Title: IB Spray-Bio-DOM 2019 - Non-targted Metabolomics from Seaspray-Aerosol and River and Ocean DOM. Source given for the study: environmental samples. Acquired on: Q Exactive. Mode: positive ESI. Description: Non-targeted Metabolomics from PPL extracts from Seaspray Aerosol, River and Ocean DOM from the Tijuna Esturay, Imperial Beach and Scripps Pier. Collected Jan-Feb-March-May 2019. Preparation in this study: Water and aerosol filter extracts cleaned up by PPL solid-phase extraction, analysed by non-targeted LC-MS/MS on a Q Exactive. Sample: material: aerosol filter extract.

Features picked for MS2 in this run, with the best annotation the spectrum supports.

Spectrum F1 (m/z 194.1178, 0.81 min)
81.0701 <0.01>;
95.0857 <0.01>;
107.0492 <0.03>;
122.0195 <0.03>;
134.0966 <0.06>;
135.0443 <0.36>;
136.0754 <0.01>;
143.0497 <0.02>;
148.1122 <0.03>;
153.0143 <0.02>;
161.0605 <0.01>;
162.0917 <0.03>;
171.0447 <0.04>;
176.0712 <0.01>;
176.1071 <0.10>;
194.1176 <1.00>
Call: Ion C11H16NO2+, likely [M+H]+ of C11H15NO2; structure open. (p = 0.72).
Fragment ions: 95.0857 C7H11+ loss of C4H5NO2; 107.0492 C7H7O+ loss of C4H9NO; 134.0966 C9H12N+ loss of C2H4O2; 135.0443 C8H7O2+ loss of C3H9N; 148.1122 C10H14N+ loss of CH2O2; 162.0917 C10H12NO+ loss of CH4O; 176.1071 C11H14NO+ loss of H2O; 194.1176 C11H16NO2+ precursor

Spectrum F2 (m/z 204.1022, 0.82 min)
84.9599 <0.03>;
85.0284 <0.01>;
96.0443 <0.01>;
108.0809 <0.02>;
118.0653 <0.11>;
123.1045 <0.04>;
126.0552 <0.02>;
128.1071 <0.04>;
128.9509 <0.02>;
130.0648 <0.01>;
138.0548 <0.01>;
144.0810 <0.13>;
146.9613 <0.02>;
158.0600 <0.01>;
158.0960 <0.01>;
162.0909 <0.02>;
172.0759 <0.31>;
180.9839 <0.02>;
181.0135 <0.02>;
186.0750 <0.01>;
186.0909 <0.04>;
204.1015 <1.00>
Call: The ion is C12H14NO2+. (p = 0.99).
Fragment ions: 85.0284 C4H5O2+; 108.0809 C7H10N+ loss of C5H4O2; 118.0653 C8H8N+ loss of C4H6O2; 126.0552 C6H8NO2+ loss of C6H6; 130.0648 C9H8N+ loss of C3H6O2; 138.0548 C7H8NO2+ loss of C5H6; 144.0810 C10H10N+ loss of C2H4O2; 162.0909 C10H12NO+ loss of C2H2O; 172.0759 C11H10NO+ loss of CH4O; 186.0909 C12H12NO+ loss of H2O; 204.1015 C12H14NO2+ precursor

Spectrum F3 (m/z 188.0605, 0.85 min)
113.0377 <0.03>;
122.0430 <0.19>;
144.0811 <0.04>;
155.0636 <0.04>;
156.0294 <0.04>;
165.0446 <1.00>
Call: Unassigned.

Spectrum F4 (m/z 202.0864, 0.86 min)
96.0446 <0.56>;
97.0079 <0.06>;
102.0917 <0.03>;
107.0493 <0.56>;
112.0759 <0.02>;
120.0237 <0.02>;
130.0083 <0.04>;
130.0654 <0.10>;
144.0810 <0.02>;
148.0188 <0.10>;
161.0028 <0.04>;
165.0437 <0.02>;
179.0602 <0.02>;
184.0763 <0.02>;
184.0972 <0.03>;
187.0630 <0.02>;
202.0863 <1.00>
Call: The ion is C12H12NO2+. (p = 0.98).
Fragment ions: 96.0446 C5H6NO+; 107.0493 C7H7O+ loss of C5H5NO; 130.0654 C9H8N+ loss of C3H4O2; 202.0863 C12H12NO2+ precursor

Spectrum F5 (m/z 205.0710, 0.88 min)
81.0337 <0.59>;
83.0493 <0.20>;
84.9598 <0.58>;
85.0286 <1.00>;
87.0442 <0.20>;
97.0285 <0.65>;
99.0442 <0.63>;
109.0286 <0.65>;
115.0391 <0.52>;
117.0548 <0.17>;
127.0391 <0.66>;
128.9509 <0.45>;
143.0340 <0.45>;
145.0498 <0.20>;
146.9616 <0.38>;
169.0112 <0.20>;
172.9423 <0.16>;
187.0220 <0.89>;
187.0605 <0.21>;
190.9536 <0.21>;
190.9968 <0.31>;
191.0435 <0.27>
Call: The ion is C8H13O6+. (p = 1.00).
Fragment ions: 81.0337 C5H5O+; 83.0493 C5H7O+; 85.0286 C4H5O2+; 87.0442 C4H7O2+; 97.0285 C5H5O2+; 99.0442 C5H7O2+; 109.0286 C6H5O2+ loss of C2H8O4; 115.0391 C5H7O3+ loss of C3H6O3; 117.0548 C5H9O3+ loss of C3H4O3; 127.0391 C6H7O3+ loss of C2H6O3; 143.0340 C6H7O4+ loss of C2H6O2; 145.0498 C6H9O4+ loss of C2H4O2; 187.0605 C8H11O5+ loss of H2O

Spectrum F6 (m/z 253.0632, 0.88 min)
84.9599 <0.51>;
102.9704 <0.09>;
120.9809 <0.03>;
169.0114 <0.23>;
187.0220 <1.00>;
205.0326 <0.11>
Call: Not annotated.

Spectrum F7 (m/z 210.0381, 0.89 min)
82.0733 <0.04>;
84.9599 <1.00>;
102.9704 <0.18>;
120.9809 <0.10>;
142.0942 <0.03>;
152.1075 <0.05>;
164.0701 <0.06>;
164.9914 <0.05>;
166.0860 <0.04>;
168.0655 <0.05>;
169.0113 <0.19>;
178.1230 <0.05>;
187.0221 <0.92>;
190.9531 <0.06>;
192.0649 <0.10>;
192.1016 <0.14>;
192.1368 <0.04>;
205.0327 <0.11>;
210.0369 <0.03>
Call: No annotation.

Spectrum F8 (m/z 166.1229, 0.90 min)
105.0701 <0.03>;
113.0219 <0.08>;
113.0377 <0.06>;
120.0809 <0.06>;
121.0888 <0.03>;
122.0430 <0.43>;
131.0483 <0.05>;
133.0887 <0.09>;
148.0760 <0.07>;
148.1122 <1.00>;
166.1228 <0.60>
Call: The ion is C10H16NO+. (p = 1.00).
Fragment ions: 120.0809 C8H10N+ loss of C2H6O; 148.1122 C10H14N+ loss of H2O; 166.1228 C10H16NO+ precursor

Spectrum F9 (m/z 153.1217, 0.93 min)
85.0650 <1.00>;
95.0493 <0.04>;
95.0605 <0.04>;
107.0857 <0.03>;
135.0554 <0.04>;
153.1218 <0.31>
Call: Unknown.

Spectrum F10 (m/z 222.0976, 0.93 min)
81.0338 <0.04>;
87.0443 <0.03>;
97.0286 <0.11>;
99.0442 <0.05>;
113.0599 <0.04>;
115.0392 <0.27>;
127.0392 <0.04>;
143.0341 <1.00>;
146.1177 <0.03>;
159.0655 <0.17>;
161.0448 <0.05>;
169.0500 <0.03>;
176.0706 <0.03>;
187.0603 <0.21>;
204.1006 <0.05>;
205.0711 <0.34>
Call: Ion C8H16NO6+, likely [M+NH4]+ of C8H12O6; structure open. (p = 0.99).
Fragment ions: 97.0286 C5H5O2+; 99.0442 C5H7O2+; 113.0599 C6H9O2+; 115.0392 C5H7O3+; 143.0341 C6H7O4+ loss of C2H9NO2; 159.0655 C7H11O4+ loss of CH5NO2; 161.0448 C6H9O5+ loss of C2H7NO; 187.0603 C8H11O5+ loss of H2O + NH3; 205.0711 C8H13O6+ loss of NH3

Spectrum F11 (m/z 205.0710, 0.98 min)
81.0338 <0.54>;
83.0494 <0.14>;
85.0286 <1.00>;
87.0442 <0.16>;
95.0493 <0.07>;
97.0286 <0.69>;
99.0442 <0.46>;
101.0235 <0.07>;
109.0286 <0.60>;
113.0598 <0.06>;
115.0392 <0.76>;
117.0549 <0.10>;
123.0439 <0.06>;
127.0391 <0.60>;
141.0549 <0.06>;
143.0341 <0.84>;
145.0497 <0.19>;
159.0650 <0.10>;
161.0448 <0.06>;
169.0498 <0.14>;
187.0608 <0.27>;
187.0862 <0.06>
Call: The ion is C8H13O6+. (p = 1.00).
Fragment ions: 81.0338 C5H5O+; 83.0494 C5H7O+; 85.0286 C4H5O2+; 87.0442 C4H7O2+; 95.0493 C6H7O+; 97.0286 C5H5O2+; 99.0442 C5H7O2+; 101.0235 C4H5O3+; 109.0286 C6H5O2+ loss of C2H8O4; 113.0598 C6H9O2+ loss of C2H4O4; 115.0392 C5H7O3+ loss of C3H6O3; 117.0549 C5H9O3+ loss of C3H4O3; 123.0439 C7H7O2+ loss of CH6O4; 127.0391 C6H7O3+ loss of C2H6O3; 141.0549 C7H9O3+ loss of CH2O2 + H2O; 143.0341 C6H7O4+ loss of C2H6O2; 145.0497 C6H9O4+ loss of C2H4O2; 159.0650 C7H11O4+ loss of CH2O2; 161.0448 C6H9O5+ loss of C2H4O; 169.0498 C8H9O4+ loss of 2 H2O; 187.0608 C8H11O5+ loss of H2O

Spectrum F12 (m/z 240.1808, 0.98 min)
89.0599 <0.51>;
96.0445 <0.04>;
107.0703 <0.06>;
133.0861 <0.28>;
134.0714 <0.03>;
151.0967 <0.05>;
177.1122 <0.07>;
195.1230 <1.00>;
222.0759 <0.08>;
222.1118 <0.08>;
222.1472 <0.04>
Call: Ion C10H26NO5+, likely [M+NH4]+ of C10H22O5; structure open. Likely class: Organooxygen compounds. (p = 0.92).
Fragment ions: 89.0599 C4H9O2+; 107.0703 C4H11O3+; 151.0967 C6H15O4+ loss of C4H11NO; 177.1122 C8H17O4+ loss of C2H9NO; 195.1230 C8H19O5+ loss of C2H7N
Ranked candidates for C10H22O5 [M+NH4]+: 3,6,9,12-Tetraoxatetradecan-1-ol, CCOCCOCCOCCOCCO: 0.43; not listed: 0.57

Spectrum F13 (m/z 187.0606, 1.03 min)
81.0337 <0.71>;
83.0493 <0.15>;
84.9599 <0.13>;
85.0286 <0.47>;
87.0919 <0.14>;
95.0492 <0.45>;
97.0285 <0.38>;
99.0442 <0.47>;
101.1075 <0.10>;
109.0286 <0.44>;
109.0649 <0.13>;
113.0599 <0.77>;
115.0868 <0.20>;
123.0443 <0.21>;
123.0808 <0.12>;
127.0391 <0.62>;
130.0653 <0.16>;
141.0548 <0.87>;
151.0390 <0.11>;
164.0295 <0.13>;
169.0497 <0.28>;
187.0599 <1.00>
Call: The ion is C8H11O5+. (p = 0.99).
Fragment ions: 81.0337 C5H5O+; 83.0493 C5H7O+; 85.0286 C4H5O2+; 95.0492 C6H7O+ loss of C2H4O4; 97.0285 C5H5O2+ loss of C3H6O3; 99.0442 C5H7O2+ loss of C3H4O3; 109.0286 C6H5O2+ loss of C2H6O3; 109.0649 C7H9O+ loss of CH2O4; 113.0599 C6H9O2+ loss of C2H2O3; 123.0443 C7H7O2+ loss of CH2O2 + H2O; 127.0391 C6H7O3+ loss of C2H4O2; 141.0548 C7H9O3+ loss of CH2O2; 151.0390 C8H7O3+ loss of 2 H2O; 169.0497 C8H9O4+ loss of H2O; 187.0599 C8H11O5+ precursor

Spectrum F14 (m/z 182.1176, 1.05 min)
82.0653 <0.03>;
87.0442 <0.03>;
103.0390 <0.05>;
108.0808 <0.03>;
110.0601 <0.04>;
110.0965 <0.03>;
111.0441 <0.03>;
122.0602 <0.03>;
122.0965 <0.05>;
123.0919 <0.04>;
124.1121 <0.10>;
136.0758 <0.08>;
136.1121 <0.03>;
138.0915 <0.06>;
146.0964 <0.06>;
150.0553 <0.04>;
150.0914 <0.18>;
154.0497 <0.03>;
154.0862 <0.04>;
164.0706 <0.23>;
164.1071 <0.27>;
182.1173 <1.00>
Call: The ion is C10H16NO2+. (p = 0.99).
Fragment ions: 82.0653 C5H8N+; 87.0442 C4H7O2+ loss of C6H9N; 108.0808 C7H10N+ loss of C3H6O2; 110.0601 C6H8NO+ loss of C4H8O; 110.0965 C7H12N+ loss of C3H4O2; 111.0441 C6H7O2+ loss of C4H9N; 122.0602 C7H8NO+ loss of C3H8O; 122.0965 C8H12N+ loss of C2H4O2; 124.1121 C8H14N+ loss of C2H2O2; 136.0758 C8H10NO+ loss of C2H6O; 136.1121 C9H14N+ loss of CH2O2; 138.0915 C8H12NO+ loss of C2H4O; 146.0964 C10H12N+ loss of 2 H2O; 150.0914 C9H12NO+ loss of CH4O; 154.0862 C8H12NO2+ loss of C2H4; 164.1071 C10H14NO+ loss of H2O; 182.1173 C10H16NO2+ precursor

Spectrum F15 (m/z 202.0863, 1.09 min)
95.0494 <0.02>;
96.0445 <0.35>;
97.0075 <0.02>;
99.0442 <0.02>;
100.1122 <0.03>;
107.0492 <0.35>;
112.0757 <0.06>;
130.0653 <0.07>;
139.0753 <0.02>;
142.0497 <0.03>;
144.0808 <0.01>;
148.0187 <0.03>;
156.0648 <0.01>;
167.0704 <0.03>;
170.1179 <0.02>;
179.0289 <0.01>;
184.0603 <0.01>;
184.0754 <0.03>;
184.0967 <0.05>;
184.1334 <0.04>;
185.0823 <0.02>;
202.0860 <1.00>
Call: The ion is C12H12NO2+. (p = 0.98).
Fragment ions: 95.0494 C6H7O+; 96.0445 C5H6NO+; 99.0442 C5H7O2+; 107.0492 C7H7O+ loss of C5H5NO; 130.0653 C9H8N+ loss of C3H4O2; 184.0754 C12H10NO+ loss of H2O; 202.0860 C12H12NO2+ precursor

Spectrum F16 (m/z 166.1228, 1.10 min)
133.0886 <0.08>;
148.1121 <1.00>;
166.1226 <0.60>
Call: The ion is C10H16NO+. (p = 1.00).
Fragment ions: 148.1121 C10H14N+ loss of H2O; 166.1226 C10H16NO+ precursor

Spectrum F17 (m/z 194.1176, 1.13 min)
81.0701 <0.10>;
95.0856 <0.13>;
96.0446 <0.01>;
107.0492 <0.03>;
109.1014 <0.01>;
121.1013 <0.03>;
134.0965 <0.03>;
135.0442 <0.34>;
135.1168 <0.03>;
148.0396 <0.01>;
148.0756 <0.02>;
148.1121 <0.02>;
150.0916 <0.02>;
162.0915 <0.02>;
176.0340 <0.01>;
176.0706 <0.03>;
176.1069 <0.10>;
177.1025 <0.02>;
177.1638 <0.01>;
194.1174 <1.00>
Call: The ion is C11H16NO2+. (p = 0.99).
Fragment ions: 81.0701 C6H9+; 95.0856 C7H11+ loss of C4H5NO2; 107.0492 C7H7O+ loss of C4H9NO; 109.1014 C8H13+ loss of C3H3NO2; 134.0965 C9H12N+ loss of C2H4O2; 135.0442 C8H7O2+ loss of C3H9N; 135.1168 C10H15+ loss of CHNO2; 148.0756 C9H10NO+ loss of C2H6O; 148.1121 C10H14N+ loss of CH2O2; 150.0916 C9H12NO+ loss of C2H4O; 162.0915 C10H12NO+ loss of CH4O; 176.1069 C11H14NO+ loss of H2O; 194.1174 C11H16NO2+ precursor

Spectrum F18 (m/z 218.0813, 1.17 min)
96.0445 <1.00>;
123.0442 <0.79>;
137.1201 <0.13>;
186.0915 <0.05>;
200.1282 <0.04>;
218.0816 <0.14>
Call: The ion is C12H12NO3+. (p = 1.00).
Fragment ions: 96.0445 C5H6NO+; 123.0442 C7H7O2+ loss of C5H5NO; 218.0816 C12H12NO3+ precursor

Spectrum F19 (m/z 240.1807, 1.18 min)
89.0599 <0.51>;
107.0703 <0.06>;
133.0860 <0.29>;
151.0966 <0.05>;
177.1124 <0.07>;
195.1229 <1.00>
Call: Ion C10H26NO5+, likely [M+NH4]+ of C10H22O5; structure open. Likely class: Organooxygen compounds. (p = 0.94).
Fragment ions: 89.0599 C4H9O2+; 107.0703 C4H11O3+; 151.0966 C6H15O4+ loss of C4H11NO; 177.1124 C8H17O4+ loss of C2H9NO; 195.1229 C8H19O5+ loss of C2H7N
Ranked candidates for C10H22O5 [M+NH4]+: 3,6,9,12-Tetraoxatetradecan-1-ol, CCOCCOCCOCCOCCO: 0.43; not listed: 0.57

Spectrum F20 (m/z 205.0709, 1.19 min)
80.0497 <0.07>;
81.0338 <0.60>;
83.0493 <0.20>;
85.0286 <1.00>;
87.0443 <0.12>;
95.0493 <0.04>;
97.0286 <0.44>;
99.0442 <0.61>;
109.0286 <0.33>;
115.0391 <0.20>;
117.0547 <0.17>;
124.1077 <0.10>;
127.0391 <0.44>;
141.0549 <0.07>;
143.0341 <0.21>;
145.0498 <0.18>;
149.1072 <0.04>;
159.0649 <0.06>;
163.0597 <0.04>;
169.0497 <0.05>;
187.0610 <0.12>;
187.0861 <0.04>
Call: The ion is C8H13O6+. (p = 1.00).
Fragment ions: 81.0338 C5H5O+; 83.0493 C5H7O+; 85.0286 C4H5O2+; 87.0443 C4H7O2+; 97.0286 C5H5O2+; 99.0442 C5H7O2+; 109.0286 C6H5O2+ loss of C2H8O4; 115.0391 C5H7O3+ loss of C3H6O3; 117.0547 C5H9O3+ loss of C3H4O3; 127.0391 C6H7O3+ loss of C2H6O3; 141.0549 C7H9O3+ loss of CH2O2 + H2O; 143.0341 C6H7O4+ loss of C2H6O2; 145.0498 C6H9O4+ loss of C2H4O2; 159.0649 C7H11O4+ loss of CH2O2; 169.0497 C8H9O4+ loss of 2 H2O; 187.0610 C8H11O5+ loss of H2O

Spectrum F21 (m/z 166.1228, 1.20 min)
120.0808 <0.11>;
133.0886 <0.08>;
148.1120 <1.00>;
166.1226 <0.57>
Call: The ion is C10H16NO+. (p = 1.00).
Fragment ions: 120.0808 C8H10N+ loss of C2H6O; 148.1120 C10H14N+ loss of H2O; 166.1226 C10H16NO+ precursor

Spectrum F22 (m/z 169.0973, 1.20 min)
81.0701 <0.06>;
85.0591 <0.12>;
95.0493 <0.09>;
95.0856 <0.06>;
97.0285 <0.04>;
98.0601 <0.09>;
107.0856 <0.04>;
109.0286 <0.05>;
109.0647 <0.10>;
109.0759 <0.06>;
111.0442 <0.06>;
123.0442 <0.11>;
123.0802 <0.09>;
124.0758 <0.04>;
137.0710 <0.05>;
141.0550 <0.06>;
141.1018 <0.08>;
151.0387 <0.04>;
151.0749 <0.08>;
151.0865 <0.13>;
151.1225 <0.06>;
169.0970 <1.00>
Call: The ion is C8H13N2O2+. (p = 0.99).
Fragment ions: 81.0701 C6H9+ loss of C2H4N2O2; 95.0493 C6H7O+ loss of C2H6N2O; 95.0856 C7H11+ loss of CH2N2O2; 97.0285 C5H5O2+ loss of C3H8N2; 98.0601 C5H8NO+ loss of C3H5NO; 109.0286 C6H5O2+ loss of C2H8N2; 109.0647 C7H9O+ loss of CH4N2O; 109.0759 C6H9N2+ loss of C2H4O2; 111.0442 C6H7O2+ loss of C2H6N2; 123.0442 C7H7O2+ loss of CH6N2; 124.0758 C7H10NO+ loss of CH3NO; 137.0710 C7H9N2O+ loss of CH4O; 141.1018 C7H13N2O+ loss of CO; 151.0865 C8H11N2O+ loss of H2O; 169.0970 C8H13N2O2+ precursor

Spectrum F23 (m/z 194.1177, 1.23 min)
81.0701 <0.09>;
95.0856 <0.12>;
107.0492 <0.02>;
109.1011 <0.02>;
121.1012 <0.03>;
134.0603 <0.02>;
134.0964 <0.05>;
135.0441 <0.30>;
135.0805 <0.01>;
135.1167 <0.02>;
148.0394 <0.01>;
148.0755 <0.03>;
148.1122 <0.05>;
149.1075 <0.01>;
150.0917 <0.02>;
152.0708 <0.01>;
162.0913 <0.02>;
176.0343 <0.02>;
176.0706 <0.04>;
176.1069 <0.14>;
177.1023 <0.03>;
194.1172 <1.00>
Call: The ion is C11H16NO2+. (p = 0.98).
Fragment ions: 81.0701 C6H9+; 95.0856 C7H11+ loss of C4H5NO2; 107.0492 C7H7O+ loss of C4H9NO; 109.1011 C8H13+ loss of C3H3NO2; 134.0603 C8H8NO+ loss of C3H8O; 134.0964 C9H12N+ loss of C2H4O2; 135.0441 C8H7O2+ loss of C3H9N; 135.0805 C9H11O+ loss of C2H5NO; 135.1167 C10H15+ loss of CHNO2; 148.0755 C9H10NO+ loss of C2H6O; 148.1122 C10H14N+ loss of CH2O2; 150.0917 C9H12NO+ loss of C2H4O; 152.0708 C8H10NO2+ loss of C3H6; 162.0913 C10H12NO+ loss of CH4O; 176.1069 C11H14NO+ loss of H2O; 194.1172 C11H16NO2+ precursor

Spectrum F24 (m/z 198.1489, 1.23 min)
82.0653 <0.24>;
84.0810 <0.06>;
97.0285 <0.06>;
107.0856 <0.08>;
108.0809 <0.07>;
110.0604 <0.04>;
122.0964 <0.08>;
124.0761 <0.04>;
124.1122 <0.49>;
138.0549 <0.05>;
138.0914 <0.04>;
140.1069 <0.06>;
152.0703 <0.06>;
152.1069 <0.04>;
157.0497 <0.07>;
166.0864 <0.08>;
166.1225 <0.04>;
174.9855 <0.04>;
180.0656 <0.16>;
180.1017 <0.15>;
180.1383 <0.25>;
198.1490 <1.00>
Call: Ion formula probably C11H20NO2+. (p = 0.81).
Fragment ions: 82.0653 C5H8N+; 84.0810 C5H10N+; 97.0285 C5H5O2+; 107.0856 C8H11+ loss of C3H9NO2; 108.0809 C7H10N+ loss of C4H10O2; 110.0604 C6H8NO+ loss of C5H12O; 122.0964 C8H12N+ loss of C3H8O2; 124.0761 C7H10NO+ loss of C4H10O; 124.1122 C8H14N+ loss of C3H6O2; 138.0914 C8H12NO+ loss of C3H8O; 140.1069 C8H14NO+ loss of C3H6O; 152.1069 C9H14NO+ loss of C2H6O; 166.1225 C10H16NO+ loss of CH4O; 180.1383 C11H18NO+ loss of H2O; 198.1490 C11H20NO2+ precursor

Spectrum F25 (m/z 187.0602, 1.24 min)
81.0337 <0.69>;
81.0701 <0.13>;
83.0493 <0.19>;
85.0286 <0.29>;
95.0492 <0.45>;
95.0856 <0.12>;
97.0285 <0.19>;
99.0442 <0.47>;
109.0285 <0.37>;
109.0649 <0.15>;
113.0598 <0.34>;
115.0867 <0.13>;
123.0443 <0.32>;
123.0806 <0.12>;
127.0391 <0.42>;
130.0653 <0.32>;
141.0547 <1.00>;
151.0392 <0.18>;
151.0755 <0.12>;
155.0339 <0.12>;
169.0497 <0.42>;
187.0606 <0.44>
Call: The ion is C8H11O5+. (p = 0.99).
Fragment ions: 81.0337 C5H5O+; 81.0701 C6H9+; 83.0493 C5H7O+; 85.0286 C4H5O2+; 95.0492 C6H7O+ loss of C2H4O4; 97.0285 C5H5O2+ loss of C3H6O3; 99.0442 C5H7O2+ loss of C3H4O3; 109.0285 C6H5O2+ loss of C2H6O3; 109.0649 C7H9O+ loss of CH2O4; 113.0598 C6H9O2+ loss of C2H2O3; 123.0443 C7H7O2+ loss of CH2O2 + H2O; 127.0391 C6H7O3+ loss of C2H4O2; 141.0547 C7H9O3+ loss of CH2O2; 151.0392 C8H7O3+ loss of 2 H2O; 155.0339 C7H7O4+ loss of CH4O; 169.0497 C8H9O4+ loss of H2O; 187.0606 C8H11O5+ precursor
